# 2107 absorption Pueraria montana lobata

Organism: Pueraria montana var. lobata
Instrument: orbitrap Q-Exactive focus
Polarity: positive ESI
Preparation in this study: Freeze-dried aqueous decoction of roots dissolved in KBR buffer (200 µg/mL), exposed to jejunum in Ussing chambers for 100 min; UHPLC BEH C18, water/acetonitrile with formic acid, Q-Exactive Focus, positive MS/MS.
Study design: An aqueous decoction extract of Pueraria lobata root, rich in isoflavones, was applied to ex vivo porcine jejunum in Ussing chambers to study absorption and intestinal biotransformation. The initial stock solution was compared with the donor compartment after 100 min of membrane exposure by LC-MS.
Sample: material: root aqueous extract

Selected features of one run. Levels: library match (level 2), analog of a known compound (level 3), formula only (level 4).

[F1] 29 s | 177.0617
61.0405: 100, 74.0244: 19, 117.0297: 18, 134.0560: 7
Ion formula C4H9N4O4+; adduct and structure open. Likely class: Carboxylic acids and derivatives. Confidence 1.00.
Annotated peaks: m/z 74.0244 C2H4NO2+ | m/z 117.0297 C3H5N2O3+ | m/z 134.0560 C3H8N3O3+

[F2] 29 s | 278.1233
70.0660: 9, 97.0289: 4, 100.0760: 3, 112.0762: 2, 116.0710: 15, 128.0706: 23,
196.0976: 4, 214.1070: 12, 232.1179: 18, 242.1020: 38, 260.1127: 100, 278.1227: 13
C11H20NO7+; most likely C11H19NO7 as [M+H]+. No structure assigned. Confidence 0.99.
Annotated peaks: m/z 70.0660 C4H8N+ | m/z 97.0289 C5H5O2+ | m/z 116.0710 C5H10NO2+ | m/z 128.0706 C6H10NO2+ | m/z 214.1070 C10H16NO4+ | m/z 232.1179 C10H18NO5+ | m/z 242.1020 C11H16NO5+ | m/z 260.1127 C11H18NO6+ | m/z 278.1227 precursor
Structure candidates for C11H19NO7 [M+H]+, most likely first: N-(1-Deoxy-1-fructosyl)proline, O=C(O)C1CCCN1CC1(O)OC(CO)C(O)C1O: 27% | O=C(O)C1CCCN1CC1(O)OCC(O)C(O)C1O: 16% | O=C(OCC1OC(O)C(O)C(O)C1O)C1CCCN1: 4% | O=CC(O)C(O)C(O)C(O)CN1CCCC1C(=O)O (in silico): 4% | other: 49%

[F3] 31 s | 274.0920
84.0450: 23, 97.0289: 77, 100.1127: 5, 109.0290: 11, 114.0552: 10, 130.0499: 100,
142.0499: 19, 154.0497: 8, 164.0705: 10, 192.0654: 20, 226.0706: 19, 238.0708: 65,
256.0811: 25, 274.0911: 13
Ion formula C11H16NO7+; adduct and structure open. Likely class: Carboxylic acids and derivatives. Confidence 0.99.
Annotated peaks: m/z 84.0450 C4H6NO+ | m/z 97.0289 C5H5O2+ | m/z 109.0290 C6H5O2+ | m/z 114.0552 C5H8NO2+ | m/z 130.0499 C5H8NO3+ | m/z 142.0499 C6H8NO3+ | m/z 154.0497 C7H8NO3+ | m/z 164.0705 C9H10NO2+ | m/z 192.0654 C10H10NO3+ | m/z 226.0706 C10H12NO5+ | m/z 238.0708 C11H12NO5+ | m/z 256.0811 C11H14NO6+ | m/z 274.0911 precursor
Structure candidates for C11H17NO8 [M+H-H2O]+, most likely first: N-Fructosyl pyroglutamate, O=C(O)C1CCC(=O)N1CC1(O)OC(CO)C(O)C1O: 12% | O=C(O)C1CCC(=O)N1CC1(O)OCC(O)C(O)C1O: 7% | O=C(CN1C(=O)CCC1C(=O)O)C(O)C(O)C(O)CO: 4% | other: 77%

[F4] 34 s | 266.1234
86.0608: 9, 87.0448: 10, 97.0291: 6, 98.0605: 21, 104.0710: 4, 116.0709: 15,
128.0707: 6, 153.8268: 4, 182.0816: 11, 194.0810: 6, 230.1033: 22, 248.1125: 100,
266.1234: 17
C10H20NO7+; most likely C10H19NO7 as [M+H]+. No structure assigned. Likely class: Carboxylic acids and derivatives. Confidence 0.99.
Annotated peaks: m/z 86.0608 C4H8NO+ | m/z 87.0448 C4H7O2+ | m/z 97.0291 C5H5O2+ | m/z 98.0605 C5H8NO+ | m/z 104.0710 C4H10NO2+ | m/z 116.0709 C5H10NO2+ | m/z 128.0707 C6H10NO2+ | m/z 182.0816 C9H12NO3+ | m/z 194.0810 C10H12NO3+ | m/z 230.1033 C10H16NO5+ | m/z 248.1125 C10H18NO6+ | m/z 266.1234 precursor
Structure candidates for C10H19NO7 [M+H]+, most likely first: 1-[(3-carboxypropyl)amino]-1-deoxy-fructofuranose, O=C(O)CCCNCC1(O)OC(CO)C(O)C1O: 30% | O=C(O)CCCNCC1(O)OCC(O)C(O)C1O: 9% | O=C(O)CCCNC1C(O)OC(CO)C(O)C1O: 6% | O=C(O)CCCNCC(=O)C(O)C(O)C(O)CO: 4% | O=C(O)CCCNCC1OC(O)(CO)C(O)C1O: 3% | other: 48%

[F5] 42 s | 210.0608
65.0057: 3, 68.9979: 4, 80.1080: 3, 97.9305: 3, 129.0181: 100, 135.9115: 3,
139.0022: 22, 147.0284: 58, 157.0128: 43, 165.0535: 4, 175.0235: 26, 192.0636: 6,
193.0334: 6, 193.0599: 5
[M+NH4]+ of Citric acid (C6H8O7); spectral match. O=C(O)CC(O)(CC(=O)O)C(=O)O.
Annotated peaks: m/z 68.9979 C3HO2+ | m/z 129.0181 C5H5O4+ | m/z 147.0284 C5H7O5+ | m/z 157.0128 C6H5O5+ | m/z 175.0235 C6H7O6+ | m/z 193.0334 C6H9O7+

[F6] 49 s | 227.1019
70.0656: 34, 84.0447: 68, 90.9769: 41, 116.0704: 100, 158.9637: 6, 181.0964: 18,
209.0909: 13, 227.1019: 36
C10H14N2O4, seen as [M+H]+. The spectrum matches PyroGlu-Pro, O=C1CCC(C(=O)N2CCCC2C(=O)O)N1 (MSI level 2). Class: Organic acids and derivatives > Carboxylic acids and derivatives.
Annotated peaks: m/z 70.0656 C4H8N+ pyrrolinium (proline/pyrrolidine immonium) | m/z 84.0447 C4H6NO+ from *C1CCC(=O)N1 | m/z 116.0704 C5H10NO2+ | m/z 181.0964 C9H13N2O2+ | m/z 227.1019 precursor

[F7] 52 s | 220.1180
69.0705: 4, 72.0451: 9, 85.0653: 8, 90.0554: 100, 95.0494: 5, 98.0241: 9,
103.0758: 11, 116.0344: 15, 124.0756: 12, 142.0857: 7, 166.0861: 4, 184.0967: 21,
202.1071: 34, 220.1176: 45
[M+H]+, C9H17NO5, CC(C)(CO)C(O)C(=O)NCCC(=O)O, pantothenic acid [level 2]. (Organic oxygen compounds / Organooxygen compounds).
Annotated peaks: m/z 69.0705 C5H9+ | m/z 72.0451 C3H6NO+ | m/z 85.0653 C5H9O+ | m/z 90.0554 C3H8NO2+ | m/z 95.0494 C6H7O+ | m/z 98.0241 C4H4NO2+ | m/z 103.0758 C5H11O2+ from *C(O)C(C)(C)CO | m/z 116.0344 C4H6NO3+ from *C(=O)NCCC(=O)O | m/z 124.0756 C7H10NO+ | m/z 142.0857 C7H12NO2+ | m/z 166.0861 C9H12NO2+ | m/z 184.0967 C9H14NO3+ | m/z 202.1071 C9H16NO4+ | m/z 220.1176 precursor

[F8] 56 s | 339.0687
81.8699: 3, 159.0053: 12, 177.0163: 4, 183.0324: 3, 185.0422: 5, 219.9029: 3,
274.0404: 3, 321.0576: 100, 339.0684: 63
C13H16NaO9+; most likely C13H16O9 as [M+Na]+. No structure assigned. Confidence 0.98.
Annotated peaks: m/z 159.0053 C7H4NaO3+ | m/z 185.0422 C6H10NaO5+ | m/z 321.0576 C13H14NaO8+ | m/z 339.0684 precursor

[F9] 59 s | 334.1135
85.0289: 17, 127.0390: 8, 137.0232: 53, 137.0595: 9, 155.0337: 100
Ion formula C13H20NO9+; adduct and structure open. Confidence 0.99.
Annotated peaks: m/z 85.0289 C4H5O2+ | m/z 127.0390 C6H7O3+ | m/z 137.0232 C7H5O3+ | m/z 137.0595 C8H9O2+ | m/z 155.0337 C7H7O4+

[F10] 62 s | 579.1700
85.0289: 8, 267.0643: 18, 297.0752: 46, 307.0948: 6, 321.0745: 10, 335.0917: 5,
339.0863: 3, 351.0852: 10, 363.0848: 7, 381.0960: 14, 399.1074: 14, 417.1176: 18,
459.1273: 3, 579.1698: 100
C27H31O14+; most likely C27H30O14 as [M+H]+. No structure assigned. Likely class: Flavonoids. Confidence 0.97.
Annotated peaks: m/z 85.0289 C4H5O2+ | m/z 267.0643 C16H11O4+ | m/z 297.0752 C17H13O5+ | m/z 335.0917 C20H15O5+ | m/z 339.0863 C19H15O6+ | m/z 381.0960 C21H17O7+ | m/z 399.1074 C21H19O8+ | m/z 417.1176 C21H21O9+ | m/z 459.1273 C23H23O10+ | m/z 579.1698 precursor

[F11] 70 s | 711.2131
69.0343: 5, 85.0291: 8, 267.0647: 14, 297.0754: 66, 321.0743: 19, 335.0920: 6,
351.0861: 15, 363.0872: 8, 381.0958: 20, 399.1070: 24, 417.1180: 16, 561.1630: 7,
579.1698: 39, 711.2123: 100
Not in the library, but it fragments like Puerarin 6''-O-xyloside (O=c1c(-c2ccc(O)cc2)coc2c(C3OC(COC4OCC(O)C(O)C4O)C(O)C(O)C3O)c(O)ccc12) offset by +162.0528 = +C6H10O5. 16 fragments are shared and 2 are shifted. Likely C32H38O18, observed as [M+H]+. Likely change: a hexose added (glycoside). The scaffold is a hypothesis.
Annotated peaks: m/z 85.0291 C4H5O2+ | m/z 267.0647 C16H11O4+ | m/z 297.0754 C17H13O5+ | m/z 335.0920 C20H15O5+ | m/z 351.0861 C20H15O6+ | m/z 363.0872 C21H15O6+ | m/z 381.0958 C21H17O7+ | m/z 399.1070 C21H19O8+ | m/z 417.1180 C21H21O9+ | m/z 579.1698 C27H31O14+ | m/z 711.2123 precursor

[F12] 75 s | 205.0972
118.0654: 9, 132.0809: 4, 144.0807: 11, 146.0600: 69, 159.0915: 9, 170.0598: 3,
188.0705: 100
Putatively Tryptophan (C11H12N2O2, [M+H]+): NC(Cc1c[nH]c2ccccc12)C(=O)O The isomer O=C(O)CNCc1c[nH]c2ccccc12 fits about as well.
Annotated peaks: m/z 118.0654 C8H8N+ | m/z 132.0809 C9H10N+ | m/z 144.0807 C10H10N+ | m/z 146.0600 C9H8NO+ | m/z 159.0915 C10H11N2+ | m/z 170.0598 C11H8NO+ | m/z 188.0705 C11H10NO2+

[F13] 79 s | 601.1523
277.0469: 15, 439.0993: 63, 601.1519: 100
Ion formula C27H30NaO14+; adduct and structure open. Confidence 0.97.
Annotated peaks: m/z 277.0469 C15H10NaO4+ | m/z 439.0993 C21H20NaO9+ | m/z 601.1519 precursor
Structure candidates for C27H30O14 [M+Na]+, most likely first: O=c1c(-c2ccc(O)cc2)coc2cc(OC3OC(CO)C(OC4OC(CO)C(O)C(O)C4O)C(O)C3O)ccc12: 8% | O=c1c(-c2ccc(OC3OC(CO)C(O)C(O)C3O)cc2)coc2c(C3OC(CO)C(O)C(O)C3O)c(O)ccc12: 4% | O=c1c(OC2OC(CO)C(O)C(O)C2O)c(-c2ccccc2)oc2cc(OC3OC(CO)C(O)C(O)C3O)ccc12: 3% | other: 85%

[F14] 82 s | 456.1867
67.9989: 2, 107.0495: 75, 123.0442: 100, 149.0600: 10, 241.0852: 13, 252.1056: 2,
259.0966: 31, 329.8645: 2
C21H30NO10+; most likely C21H26O10 as [M+NH4]+. No structure assigned. Confidence 0.98.
Annotated peaks: m/z 107.0495 C7H7O+ | m/z 123.0442 C7H7O2+ | m/z 149.0600 C9H9O2+ | m/z 241.0852 C15H13O3+ | m/z 259.0966 C15H15O4+

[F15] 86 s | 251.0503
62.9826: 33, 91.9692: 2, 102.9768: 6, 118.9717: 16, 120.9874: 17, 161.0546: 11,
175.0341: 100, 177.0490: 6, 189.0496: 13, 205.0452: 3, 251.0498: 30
Unknown.

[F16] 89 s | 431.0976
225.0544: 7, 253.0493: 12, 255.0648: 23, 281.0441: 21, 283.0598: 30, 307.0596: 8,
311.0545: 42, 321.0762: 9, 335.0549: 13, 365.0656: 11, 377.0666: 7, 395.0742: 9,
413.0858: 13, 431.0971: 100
Ion formula C21H19O10+; adduct and structure open. Confidence 0.99.
Annotated peaks: m/z 225.0544 C14H9O3+ | m/z 253.0493 C15H9O4+ | m/z 255.0648 C15H11O4+ | m/z 281.0441 C16H9O5+ | m/z 283.0598 C16H11O5+ | m/z 307.0596 C18H11O5+ | m/z 311.0545 C17H11O6+ | m/z 321.0762 C19H13O5+ | m/z 335.0549 C19H11O6+ | m/z 365.0656 C20H13O7+ | m/z 377.0666 C21H13O7+ | m/z 413.0858 C21H17O9+ | m/z 431.0971 precursor

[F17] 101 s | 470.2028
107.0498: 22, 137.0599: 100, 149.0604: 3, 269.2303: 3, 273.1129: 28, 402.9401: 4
C22H32NO10+; most likely C22H28O10 as [M+NH4]+. No structure assigned. Confidence 0.98.
Annotated peaks: m/z 107.0498 C7H7O+ | m/z 137.0599 C8H9O2+ | m/z 273.1129 C16H17O4+

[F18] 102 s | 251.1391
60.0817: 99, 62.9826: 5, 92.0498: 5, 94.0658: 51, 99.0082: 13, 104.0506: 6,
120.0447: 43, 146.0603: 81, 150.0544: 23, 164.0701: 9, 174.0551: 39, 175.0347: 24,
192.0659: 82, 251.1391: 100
Ion formula C13H19N2O3+; adduct and structure open. Confidence 0.99.
Annotated peaks: m/z 60.0817 C3H10N+ | m/z 92.0498 C6H6N+ | m/z 94.0658 C6H8N+ | m/z 99.0082 C4H3O3+ | m/z 120.0447 C7H6NO+ | m/z 146.0603 C9H8NO+ | m/z 150.0544 C8H8NO2+ | m/z 164.0701 C9H10NO2+ | m/z 174.0551 C10H8NO2+ | m/z 192.0659 C10H10NO3+ | m/z 251.1391 precursor

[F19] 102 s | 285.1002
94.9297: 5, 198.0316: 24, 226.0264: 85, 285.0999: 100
Ion formula C14H18KN2O2+; adduct and structure open. Another ion of the same compound would help confirm this. Confidence 0.96.
Annotated peaks: m/z 198.0316 C10H9KNO+ | m/z 226.0264 C11H9KNO2+ | m/z 285.0999 precursor

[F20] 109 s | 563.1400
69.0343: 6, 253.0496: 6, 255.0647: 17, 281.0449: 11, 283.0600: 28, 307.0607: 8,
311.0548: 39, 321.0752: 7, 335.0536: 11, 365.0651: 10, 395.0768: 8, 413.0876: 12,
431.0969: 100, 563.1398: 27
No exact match. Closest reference: a known compound, O=c1c(-c2ccc(O)cc2)coc2c(C3OC(CO)C(O)C(OC4OCC(O)C(O)C4O)C3O)c(O)cc(O)c12 ([M+H]+ 565.1552), shifted by -2.0157 (-H2). (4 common, 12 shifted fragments) So [M+H]+ of C26H26O14. The scaffold is a hypothesis.
Annotated peaks: m/z 69.0343 C4H5O+ | m/z 255.0647 C15H11O4+ | m/z 281.0449 C16H9O5+ | m/z 283.0600 C16H11O5+ | m/z 307.0607 C18H11O5+ | m/z 311.0548 C17H11O6+ | m/z 321.0752 C19H13O5+ | m/z 365.0651 C20H13O7+ | m/z 395.0768 C21H15O8+ | m/z 413.0876 C21H17O9+ | m/z 431.0969 C21H19O10+ | m/z 563.1398 precursor

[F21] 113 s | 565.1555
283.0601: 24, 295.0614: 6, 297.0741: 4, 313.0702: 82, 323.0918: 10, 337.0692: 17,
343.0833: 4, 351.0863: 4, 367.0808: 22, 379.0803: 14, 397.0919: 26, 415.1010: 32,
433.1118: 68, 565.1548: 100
C26H29O14+; most likely C26H28O14 as [M+H]+. No structure assigned. Confidence 0.98.
Annotated peaks: m/z 283.0601 C16H11O5+ | m/z 313.0702 C17H13O6+ | m/z 323.0918 C19H15O5+ | m/z 351.0863 C20H15O6+ | m/z 367.0808 C20H15O7+ | m/z 397.0919 C21H17O8+ | m/z 433.1118 C21H21O10+ | m/z 565.1548 precursor
Structure candidates for C26H28O14 [M+H]+, most likely first: O=c1cc(-c2ccc(O)cc2)oc2c(C3OC(CO)C(O)C(O)C3OC3OCC(O)C(O)C3O)c(O)cc(O)c12: 18% | Isovitexin 2''-O-arabinoside, O=c1cc(-c2ccc(O)cc2)oc2cc(O)c(C3OC(CO)C(O)C(O)C3OC3OCC(O)C(O)C3O)c(O)c12: 13% | other: 69%

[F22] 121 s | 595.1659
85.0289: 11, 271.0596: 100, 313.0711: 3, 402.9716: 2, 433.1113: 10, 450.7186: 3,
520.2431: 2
Ion formula C27H31O15+; adduct and structure open. Confidence 1.00.
Annotated peaks: m/z 85.0289 C4H5O2+ | m/z 271.0596 C15H11O5+

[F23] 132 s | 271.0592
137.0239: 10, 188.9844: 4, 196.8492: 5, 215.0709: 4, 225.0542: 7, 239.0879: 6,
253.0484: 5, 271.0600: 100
Ion formula C15H11O5+; adduct and structure open. Likely class: Isoflavonoids. May be an in-source fragment. Confidence 1.00.
Annotated peaks: m/z 137.0239 C7H5O3+ | m/z 215.0709 C13H11O3+ | m/z 225.0542 C14H9O3+ | m/z 271.0600 precursor

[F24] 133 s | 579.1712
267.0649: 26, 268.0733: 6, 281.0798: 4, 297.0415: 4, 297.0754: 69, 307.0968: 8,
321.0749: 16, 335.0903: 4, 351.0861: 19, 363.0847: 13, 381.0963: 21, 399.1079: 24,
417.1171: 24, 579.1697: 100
C27H31O14+; most likely C27H30O14 as [M+H]+. No structure assigned. Likely class: Flavonoids. Confidence 0.98.
Annotated peaks: m/z 267.0649 C16H11O4+ | m/z 297.0754 C17H13O5+ | m/z 307.0968 C19H15O4+ | m/z 321.0749 C19H13O5+ | m/z 351.0861 C20H15O6+ | m/z 381.0963 C21H17O7+ | m/z 399.1079 C21H19O8+ | m/z 417.1171 C21H21O9+ | m/z 579.1697 precursor

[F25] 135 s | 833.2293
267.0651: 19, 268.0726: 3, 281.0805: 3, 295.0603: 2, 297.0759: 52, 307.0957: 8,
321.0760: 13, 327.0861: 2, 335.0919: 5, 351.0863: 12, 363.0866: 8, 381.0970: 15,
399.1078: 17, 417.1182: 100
Ion formula C42H41O18+; adduct and structure open. Confidence 1.00.
Annotated peaks: m/z 267.0651 C16H11O4+ | m/z 297.0759 C17H13O5+ | m/z 307.0957 C19H15O4+ | m/z 321.0760 C19H13O5+ | m/z 335.0919 C20H15O5+ | m/z 351.0863 C20H15O6+ | m/z 363.0866 C21H15O6+ | m/z 381.0970 C21H17O7+ | m/z 399.1078 C21H19O8+ | m/z 417.1182 C21H21O9+

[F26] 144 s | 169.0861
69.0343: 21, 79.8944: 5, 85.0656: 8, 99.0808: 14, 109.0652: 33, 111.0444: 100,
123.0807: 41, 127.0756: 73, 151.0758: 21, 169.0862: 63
Ion formula C9H13O3+; adduct and structure open. Confidence 1.00.
Annotated peaks: m/z 69.0343 C4H5O+ | m/z 85.0656 C5H9O+ | m/z 99.0808 C6H11O+ | m/z 109.0652 C7H9O+ | m/z 111.0444 C6H7O2+ | m/z 123.0807 C8H11O+ | m/z 127.0756 C7H11O2+ | m/z 151.0758 C9H11O2+ | m/z 169.0862 precursor
Structure candidates for C9H12O3 [M+H]+, most likely first: 3-methyl-2-(3-oxobutyl)-2H-furan-5-one, CC(=O)CCC1OC(=O)C=C1C: 17% | Epoxyoxophorone, CC1(C)CC(=O)C2OC2(C)C1=O: 4% | 2-(3-oxobutyl)cyclopentane-1,3-dione, CC(=O)CCC1C(=O)CCC1=O: 3% | CC(=O)CCC1=C(C)COC1=O (in silico): 3% | other: 73%

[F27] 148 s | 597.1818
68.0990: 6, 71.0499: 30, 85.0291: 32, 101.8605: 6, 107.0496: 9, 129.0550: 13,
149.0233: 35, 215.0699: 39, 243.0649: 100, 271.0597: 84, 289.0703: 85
Ion formula C27H33O15+; adduct and structure open. Likely class: Flavonoids. Confidence 1.00.
Annotated peaks: m/z 71.0499 C4H7O+ | m/z 85.0291 C4H5O2+ | m/z 107.0496 C7H7O+ | m/z 129.0550 C6H9O3+ | m/z 149.0233 C8H5O3+ | m/z 215.0699 C13H11O3+ | m/z 243.0649 C14H11O4+ | m/z 271.0597 C15H11O5+ | m/z 289.0703 C15H13O6+

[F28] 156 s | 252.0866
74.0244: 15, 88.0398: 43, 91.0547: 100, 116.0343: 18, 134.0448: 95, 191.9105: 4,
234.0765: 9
Level 2: Phenylacetylaspartic acid | C12H13NO5 | [M+H]+ | O=C(O)CC(NC(=O)Cc1ccccc1)C(=O)O. (Carboxylic acids and derivatives).
Annotated peaks: m/z 74.0244 C2H4NO2+ | m/z 88.0398 C3H6NO2+ | m/z 91.0547 C7H7+ benzyl/tropylium | m/z 116.0343 C4H6NO3+ | m/z 134.0448 C4H8NO4+ from *NC(CC(=O)O)C(=O)O | m/z 234.0765 C12H12NO4+

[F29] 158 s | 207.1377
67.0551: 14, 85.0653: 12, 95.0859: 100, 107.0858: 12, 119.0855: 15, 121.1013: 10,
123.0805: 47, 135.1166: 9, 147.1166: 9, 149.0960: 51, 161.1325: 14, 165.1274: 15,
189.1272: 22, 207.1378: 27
Ion formula C13H19O2+; adduct and structure open. Confidence 1.00.
Annotated peaks: m/z 67.0551 C5H7+ | m/z 85.0653 C5H9O+ | m/z 95.0859 C7H11+ | m/z 107.0858 C8H11+ | m/z 119.0855 C9H11+ | m/z 121.1013 C9H13+ | m/z 123.0805 C8H11O+ | m/z 135.1166 C10H15+ | m/z 147.1166 C11H15+ | m/z 149.0960 C10H13O+ | m/z 161.1325 C12H17+ | m/z 165.1274 C11H17O+ | m/z 189.1272 C13H17O+ | m/z 207.1378 precursor

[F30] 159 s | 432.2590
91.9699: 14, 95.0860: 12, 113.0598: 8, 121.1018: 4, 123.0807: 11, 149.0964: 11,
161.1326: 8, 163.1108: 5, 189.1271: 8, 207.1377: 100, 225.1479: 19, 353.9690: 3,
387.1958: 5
C21H38NO8+; most likely C21H34O8 as [M+NH4]+. No structure assigned. Confidence 0.92.
Annotated peaks: m/z 95.0860 C7H11+ | m/z 113.0598 C6H9O2+ | m/z 123.0807 C8H11O+ | m/z 149.0964 C10H13O+ | m/z 161.1326 C12H17+ | m/z 163.1108 C11H15O+ | m/z 189.1271 C13H17O+ | m/z 207.1377 C13H19O2+ | m/z 225.1479 C13H21O3+

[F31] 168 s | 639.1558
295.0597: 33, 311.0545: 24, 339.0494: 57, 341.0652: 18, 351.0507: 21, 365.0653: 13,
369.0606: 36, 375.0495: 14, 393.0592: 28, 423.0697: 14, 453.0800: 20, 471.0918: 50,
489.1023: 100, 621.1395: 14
C28H31O17+; most likely C28H30O17 as [M+H]+. No structure assigned. Confidence 0.93.
Annotated peaks: m/z 295.0597 C17H11O5+ | m/z 311.0545 C17H11O6+ | m/z 339.0494 C18H11O7+ | m/z 341.0652 C18H13O7+ | m/z 351.0507 C19H11O7+ | m/z 365.0653 C20H13O7+ | m/z 369.0606 C19H13O8+ | m/z 471.0918 C23H19O11+ | m/z 489.1023 C23H21O12+

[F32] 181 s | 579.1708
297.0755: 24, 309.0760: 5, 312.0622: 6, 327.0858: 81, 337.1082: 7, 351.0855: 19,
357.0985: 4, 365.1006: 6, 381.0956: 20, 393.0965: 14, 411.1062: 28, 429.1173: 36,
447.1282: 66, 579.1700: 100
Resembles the [M+H]+ spectrum of Puerarin 6''-O-xyloside (O=c1c(-c2ccc(O)cc2)coc2c(C3OC(COC4OCC(O)C(O)C4O)C(O)C(O)C3O)c(O)ccc12, m/z 549.1603); the precursor differs by +CH2O. 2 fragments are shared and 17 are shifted. Formula C27H30O14, [M+H]+. Treat the relationship as a lead only.
Annotated peaks: m/z 297.0755 C17H13O5+ | m/z 309.0760 C18H13O5+ | m/z 327.0858 C18H15O6+ | m/z 351.0855 C20H15O6+ | m/z 429.1173 C22H21O9+ | m/z 447.1282 C22H23O10+ | m/z 579.1700 precursor

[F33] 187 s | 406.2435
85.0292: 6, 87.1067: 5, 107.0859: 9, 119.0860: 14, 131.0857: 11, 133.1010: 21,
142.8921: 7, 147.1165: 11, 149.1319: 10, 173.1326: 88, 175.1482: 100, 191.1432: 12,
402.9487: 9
C19H36NO8+; most likely C19H32O8 as [M+NH4]+. No structure assigned. Confidence 0.93.
Annotated peaks: m/z 85.0292 C4H5O2+ | m/z 107.0859 C8H11+ | m/z 119.0860 C9H11+ | m/z 131.0857 C10H11+ | m/z 133.1010 C10H13+ | m/z 147.1165 C11H15+ | m/z 149.1319 C11H17+ | m/z 173.1326 C13H17+ | m/z 175.1482 C13H19+ | m/z 191.1432 C13H19O+
